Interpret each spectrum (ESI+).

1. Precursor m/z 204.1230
87.045=8833 <C4H7O2+>
101.060=10000 <C5H9O2+>
128.953=865
130.086=3943 <C6H12NO2+>
139.984=1018
144.102=2681 <C7H14NO2+>
158.081=1399 <C7H12NO3+>
163.940=2296
181.951=1133
204.126=2061 <C9H18NO4+ precursor>
Call: The ion is C9H18NO4+. RT 8.7 min.

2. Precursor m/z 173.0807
83.050=2000 <C5H7O+>
87.045=4094 <C4H7O2+>
101.060=2791 <C5H9O2+>
111.044=4363 <C6H7O2+>
114.092=1906
129.055=3044 <C6H9O3+>
148.977=1573
149.941=2186
155.070=4724 <C8H11O3+>
173.080=10000 <C8H13O4+ precursor>
Call: The ion is C8H13O4+. RT 8.6 min.

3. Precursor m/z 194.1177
107.049=287 <C7H7O+>
109.959=238
135.044=4958 <C8H7O2+>
136.048=494
170.973=296
194.118=10000 <C11H16NO2+ precursor>
Call: The ion is C11H16NO2+. RT 8.6 min.

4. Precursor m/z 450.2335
87.080=511 <C5H11O+>
90.978=775
111.045=739 <C6H7O2+>
155.070=9331 <C8H11O3+>
173.083=1083
217.109=1270 <C10H17O5+>
433.207=10000 <C20H33O10+>
434.215=2122 <C20H34O10+•>
Call: Likely formula C20H32O10 ([M+NH4]+, ion C20H36NO10+). RT 8.7 min.
Chance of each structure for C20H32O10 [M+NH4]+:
- 0.53 1,4,7,14,17,20-hexaoxacyclohexacosane-8,13,21,26-tetrone, O=C1CCCCC(=O)OCCOCCOC(=O)CCCCC(=O)OCCOCCO1
- 0.47 something else

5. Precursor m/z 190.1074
87.045=10000 <C4H7O2+>
88.048=531
105.963=529
116.966=970
130.086=3293 <C6H12NO2+>
139.982=1544
167.979=2448
190.107=1006 <C8H16NO4+ precursor>
Call: The ion is C8H16NO4+. RT 8.6 min.

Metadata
Organism: Zea mays
Acquired on: Q-Exactive
Method: Q-Exactive LC-MS/MS
Health: healthy
Study: 3D-Maize I
Keywords: Maize, Metabolomics, LC-MS/MS
Repository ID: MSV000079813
